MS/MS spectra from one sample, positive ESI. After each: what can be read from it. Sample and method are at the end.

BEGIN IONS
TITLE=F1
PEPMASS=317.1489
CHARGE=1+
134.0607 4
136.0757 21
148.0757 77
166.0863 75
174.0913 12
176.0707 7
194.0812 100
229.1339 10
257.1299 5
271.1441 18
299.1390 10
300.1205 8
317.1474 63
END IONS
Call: No confident match or formula. It comes off at 3.6 min.

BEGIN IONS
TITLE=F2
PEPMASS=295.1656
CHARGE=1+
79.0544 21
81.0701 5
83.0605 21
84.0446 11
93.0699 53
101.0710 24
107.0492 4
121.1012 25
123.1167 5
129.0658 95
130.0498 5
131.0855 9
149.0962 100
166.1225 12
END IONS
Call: Fragment formulas: 149.0962 C10H13O+, 129.0658 C5H9N2O2+, 121.1012 C9H13+, 101.0710 C4H9N2O+, 93.0699 C7H9+, 79.0544 C6H7+. Likely formula C15H22N2O4 ([M+H]+, ion C15H23N2O4+). It comes off at 3.6 min.

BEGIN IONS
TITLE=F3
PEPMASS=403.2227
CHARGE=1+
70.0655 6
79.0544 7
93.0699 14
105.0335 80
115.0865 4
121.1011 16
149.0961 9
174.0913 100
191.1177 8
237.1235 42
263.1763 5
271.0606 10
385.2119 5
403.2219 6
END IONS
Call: Fragment formulas: 174.0913 C11H12NO+, 105.0335 C7H5O+. Likely formula C22H30N2O5 ([M+H]+, ion C22H31N2O5+). It comes off at 3.6 min.

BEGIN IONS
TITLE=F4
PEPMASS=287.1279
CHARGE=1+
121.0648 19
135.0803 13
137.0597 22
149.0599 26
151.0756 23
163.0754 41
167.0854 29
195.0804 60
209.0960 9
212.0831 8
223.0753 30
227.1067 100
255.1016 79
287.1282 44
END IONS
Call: Main product ions: 255.1016 C16H15O3+, 227.1067 C15H15O2+, 223.0753 C15H11O2+, 195.0804 C14H11O+, 167.0854 C13H11+, 163.0754 C10H11O2+. Composition C17H19O4+; not identified further. It comes off at 3.6 min.

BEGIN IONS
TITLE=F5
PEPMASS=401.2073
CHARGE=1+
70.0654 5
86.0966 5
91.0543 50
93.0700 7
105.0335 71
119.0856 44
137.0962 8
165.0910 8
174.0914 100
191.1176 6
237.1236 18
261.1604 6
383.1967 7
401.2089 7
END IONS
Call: Fragment formulas: 174.0914 C11H12NO+, 105.0335 C7H5O+, 91.0543 C7H7+. Likely formula C22H28N2O5 ([M+H]+, ion C22H29N2O5+). It comes off at 3.6 min.

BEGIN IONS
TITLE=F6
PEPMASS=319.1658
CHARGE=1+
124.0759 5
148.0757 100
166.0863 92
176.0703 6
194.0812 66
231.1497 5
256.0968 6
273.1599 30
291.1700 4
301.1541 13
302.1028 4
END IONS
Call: Fragment formulas: 273.1599 C16H21N2O2+, 194.0812 C10H12NO3+, 166.0863 C9H12NO2+, 148.0757 C9H10NO+. Likely formula C17H22N2O4 ([M+H]+, ion C17H23N2O4+). It comes off at 3.6 min.

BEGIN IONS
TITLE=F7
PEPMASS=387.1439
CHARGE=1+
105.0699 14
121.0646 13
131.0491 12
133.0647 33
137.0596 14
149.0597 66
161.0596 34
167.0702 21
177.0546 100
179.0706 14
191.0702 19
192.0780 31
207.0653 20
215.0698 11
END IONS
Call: Assigned ions: 207.0653 C11H11O4+, 177.0546 C10H9O3+, 167.0702 C9H11O3+, 161.0596 C10H9O2+, 149.0597 C9H9O2+, 133.0647 C9H9O+. Composition C21H23O7+; not identified further. It comes off at 3.7 min.

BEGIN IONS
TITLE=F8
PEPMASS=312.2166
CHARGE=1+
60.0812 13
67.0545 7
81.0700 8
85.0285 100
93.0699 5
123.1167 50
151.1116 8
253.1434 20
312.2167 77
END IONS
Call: Peaks explained: 123.1167 C9H15+, 85.0285 C4H5O2+. Lipid: CAR 10:2 (C17H29NO4, [M+H]+). Double-bond position and branching are not determined. It comes off at 3.7 min.

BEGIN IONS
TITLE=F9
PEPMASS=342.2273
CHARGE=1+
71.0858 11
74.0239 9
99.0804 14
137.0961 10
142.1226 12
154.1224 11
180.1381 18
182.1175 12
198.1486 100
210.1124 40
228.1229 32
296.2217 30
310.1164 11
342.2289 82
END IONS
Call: Peaks explained: 296.2217 C17H30NO3+, 228.1229 C11H18NO4+, 210.1124 C11H16NO3+, 198.1486 C11H20NO2+. Likely formula C18H31NO5 ([M+H]+, ion C18H32NO5+). It comes off at 3.7 min.

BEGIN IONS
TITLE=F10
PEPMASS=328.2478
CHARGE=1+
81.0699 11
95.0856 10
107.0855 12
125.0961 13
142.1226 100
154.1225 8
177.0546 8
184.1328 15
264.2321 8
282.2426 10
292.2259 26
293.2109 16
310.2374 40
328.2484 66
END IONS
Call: Fragment formulas: 310.2374 C18H32NO3+, 142.1226 C8H16NO+. Composition C18H34NO4+; not identified further. It comes off at 3.7 min.

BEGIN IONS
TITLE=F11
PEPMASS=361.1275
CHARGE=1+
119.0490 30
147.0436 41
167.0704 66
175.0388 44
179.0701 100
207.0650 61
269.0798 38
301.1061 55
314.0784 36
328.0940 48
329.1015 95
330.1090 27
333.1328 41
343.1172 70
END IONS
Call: Fragment formulas: 343.1172 C19H19O6+, 329.1015 C18H17O6+, 179.0701 C10H11O3+, 167.0704 C9H11O3+. Composition C19H21O7+; not identified further. It comes off at 3.7 min.

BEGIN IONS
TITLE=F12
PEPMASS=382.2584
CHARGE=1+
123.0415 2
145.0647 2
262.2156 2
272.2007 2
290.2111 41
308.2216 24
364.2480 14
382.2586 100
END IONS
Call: Fragment formulas: 364.2480 C21H34NO4+, 308.2216 C18H30NO3+, 290.2111 C18H28NO2+. Likely formula C21H35NO5 ([M+H]+, ion C21H36NO5+). It comes off at 3.8 min.

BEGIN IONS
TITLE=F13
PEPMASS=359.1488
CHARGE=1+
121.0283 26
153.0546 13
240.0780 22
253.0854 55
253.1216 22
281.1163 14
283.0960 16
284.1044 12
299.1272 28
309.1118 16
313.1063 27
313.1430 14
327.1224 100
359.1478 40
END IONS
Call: Peaks explained: 327.1224 C19H19O5+, 313.1063 C18H17O5+, 299.1272 C18H19O4+, 253.1216 C17H17O2+, 253.0854 C16H13O3+, 121.0283 C7H5O2+. Likely formula C20H22O6 ([M+H]+, ion C20H23O6+). It comes off at 3.8 min.
Structure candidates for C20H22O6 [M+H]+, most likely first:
  COc1cc(-c2cc3cc(CCCO)cc(OC)c3o2)cc(OC)c1O 0.49
  something else 0.51

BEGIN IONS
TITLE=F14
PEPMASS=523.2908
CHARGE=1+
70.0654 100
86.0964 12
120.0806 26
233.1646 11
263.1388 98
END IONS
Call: Assigned ions: 263.1388 C14H19N2O3+, 70.0654 C4H8N+. Composition C29H39N4O5+; not identified further. It comes off at 3.8 min.

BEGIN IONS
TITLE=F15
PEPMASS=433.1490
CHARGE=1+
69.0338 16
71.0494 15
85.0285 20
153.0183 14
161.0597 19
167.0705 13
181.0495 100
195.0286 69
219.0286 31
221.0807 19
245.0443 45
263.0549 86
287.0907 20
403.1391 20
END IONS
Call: Peaks explained: 263.0549 C13H11O6+, 245.0443 C13H9O5+, 219.0286 C11H7O5+, 195.0286 C9H7O5+, 181.0495 C9H9O4+, 85.0285 C4H5O2+. Formula only (level 4): C22H24O9, [M+H]+. It comes off at 3.8 min.

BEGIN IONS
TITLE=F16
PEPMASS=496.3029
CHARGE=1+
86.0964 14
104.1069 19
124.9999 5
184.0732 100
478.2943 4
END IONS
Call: Fragments: 184.0732 C5H15NO4P+, 124.9999 C2H6O4P+, 104.1069 C5H14NO+, 86.0964 C5H12N+. Lipid PC 15:0 (C23H46NO8P, [M+H]+); chains and positions are not fixed. It comes off at 3.8 min.

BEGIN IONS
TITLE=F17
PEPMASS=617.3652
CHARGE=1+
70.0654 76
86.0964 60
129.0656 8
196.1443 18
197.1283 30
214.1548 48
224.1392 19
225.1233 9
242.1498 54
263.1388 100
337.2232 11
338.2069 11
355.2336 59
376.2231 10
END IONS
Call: Assigned ions: 263.1388 C14H19N2O3+, 86.0964 C5H12N+, 70.0654 C4H8N+. Likely formula C31H48N6O7 ([M+H]+, ion C31H49N6O7+). Likely class: Polypeptides. It comes off at 3.8 min.

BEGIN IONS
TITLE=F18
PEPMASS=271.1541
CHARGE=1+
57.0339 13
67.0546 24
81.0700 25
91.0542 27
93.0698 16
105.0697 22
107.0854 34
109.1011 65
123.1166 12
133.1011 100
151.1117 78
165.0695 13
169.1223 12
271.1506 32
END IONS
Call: Peaks explained: 151.1117 C10H15O+, 133.1011 C10H13+, 109.1011 C8H13+, 107.0854 C8H11+. Composition C14H23O5+; not identified further. It comes off at 3.8 min.

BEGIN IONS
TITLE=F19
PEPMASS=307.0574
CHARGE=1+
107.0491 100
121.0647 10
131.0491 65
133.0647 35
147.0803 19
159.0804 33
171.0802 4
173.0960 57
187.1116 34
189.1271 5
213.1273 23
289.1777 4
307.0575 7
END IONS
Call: Composition C16H12NaO5+; not identified further. This ion alone may not settle the call. It comes off at 3.8 min.

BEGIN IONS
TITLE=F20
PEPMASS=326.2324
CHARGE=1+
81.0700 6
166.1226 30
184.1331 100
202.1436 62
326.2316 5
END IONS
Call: Main product ions: 202.1436 C10H20NO3+, 184.1331 C10H18NO2+, 166.1226 C10H16NO+. Composition C18H32NO4+; not identified further. It comes off at 3.8 min.

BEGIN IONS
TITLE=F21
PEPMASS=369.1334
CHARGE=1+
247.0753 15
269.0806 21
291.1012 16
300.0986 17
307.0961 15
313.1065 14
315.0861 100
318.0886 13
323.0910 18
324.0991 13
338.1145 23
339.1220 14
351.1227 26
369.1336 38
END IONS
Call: Composition C21H21O6+; not identified further. It comes off at 3.8 min.

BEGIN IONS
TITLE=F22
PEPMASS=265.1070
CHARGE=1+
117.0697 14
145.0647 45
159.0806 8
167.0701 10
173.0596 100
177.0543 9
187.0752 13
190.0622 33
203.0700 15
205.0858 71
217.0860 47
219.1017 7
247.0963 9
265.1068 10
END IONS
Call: Fragments: 217.0860 C13H13O3+, 205.0858 C12H13O3+, 173.0596 C11H9O2+, 145.0647 C10H9O+. Composition C14H17O5+; not identified further. It comes off at 3.9 min.

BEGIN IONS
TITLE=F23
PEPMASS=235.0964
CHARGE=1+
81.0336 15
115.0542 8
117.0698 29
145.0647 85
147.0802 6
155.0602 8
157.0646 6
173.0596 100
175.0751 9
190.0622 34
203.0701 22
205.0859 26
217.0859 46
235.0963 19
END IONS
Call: Likely formula C13H14O4 ([M+H]+, ion C13H15O4+). It comes off at 3.9 min.

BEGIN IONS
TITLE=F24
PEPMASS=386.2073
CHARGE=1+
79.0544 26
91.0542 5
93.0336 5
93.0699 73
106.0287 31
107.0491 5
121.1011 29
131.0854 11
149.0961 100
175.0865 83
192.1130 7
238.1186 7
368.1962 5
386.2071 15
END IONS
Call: Fragments: 175.0865 C10H11N2O+, 149.0961 C10H13O+. Likely formula C21H27N3O4 ([M+H]+, ion C21H28N3O4+). It comes off at 3.9 min.

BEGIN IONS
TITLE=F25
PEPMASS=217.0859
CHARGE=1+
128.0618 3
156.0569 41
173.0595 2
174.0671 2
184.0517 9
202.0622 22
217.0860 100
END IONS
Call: Composition C13H13O3+; not identified further. It comes off at 3.9 min.

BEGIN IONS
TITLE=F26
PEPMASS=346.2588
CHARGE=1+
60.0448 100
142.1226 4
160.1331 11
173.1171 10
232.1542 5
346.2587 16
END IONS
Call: Tentative composition C18H36NO5+. This ion alone may not settle the call. It comes off at 3.9 min.

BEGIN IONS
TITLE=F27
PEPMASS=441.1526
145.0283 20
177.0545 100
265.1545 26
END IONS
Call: Not annotated. It comes off at 3.9 min.

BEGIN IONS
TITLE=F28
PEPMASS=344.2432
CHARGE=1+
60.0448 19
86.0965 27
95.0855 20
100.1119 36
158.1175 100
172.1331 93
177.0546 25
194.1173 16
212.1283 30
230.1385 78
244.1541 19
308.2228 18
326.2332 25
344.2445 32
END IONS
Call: Peaks explained: 172.1331 C9H18NO2+, 158.1175 C8H16NO2+. Composition C18H34NO5+; not identified further. It comes off at 3.9 min.

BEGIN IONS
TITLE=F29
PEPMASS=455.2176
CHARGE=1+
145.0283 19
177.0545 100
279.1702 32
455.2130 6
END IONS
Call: Peaks explained: 279.1702 C15H23N2O3+, 177.0545 C10H9O3+. Likely formula C25H30N2O6 ([M+H]+, ion C25H31N2O6+). Likely class: Cinnamic acids and derivatives. It comes off at 4.0 min.
Structure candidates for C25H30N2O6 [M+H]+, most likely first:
  COc1cc(C=CC(=O)NCCCCCNC(=O)C=Cc2ccc(O)c(OC)c2)ccc1O (in silico) 0.21
  something else 0.79

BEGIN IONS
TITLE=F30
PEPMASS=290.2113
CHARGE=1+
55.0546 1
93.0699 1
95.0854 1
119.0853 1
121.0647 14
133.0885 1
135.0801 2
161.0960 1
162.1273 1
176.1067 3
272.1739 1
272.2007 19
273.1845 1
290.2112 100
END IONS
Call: Fragments: 272.2007 C18H26NO+, 176.1067 C11H14NO+, 121.0647 C8H9O+. Composition C18H28NO2+; not identified further. It comes off at 4.0 min.

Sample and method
Source given for the study: environmental samples
Acquired on: Q Exactive
Study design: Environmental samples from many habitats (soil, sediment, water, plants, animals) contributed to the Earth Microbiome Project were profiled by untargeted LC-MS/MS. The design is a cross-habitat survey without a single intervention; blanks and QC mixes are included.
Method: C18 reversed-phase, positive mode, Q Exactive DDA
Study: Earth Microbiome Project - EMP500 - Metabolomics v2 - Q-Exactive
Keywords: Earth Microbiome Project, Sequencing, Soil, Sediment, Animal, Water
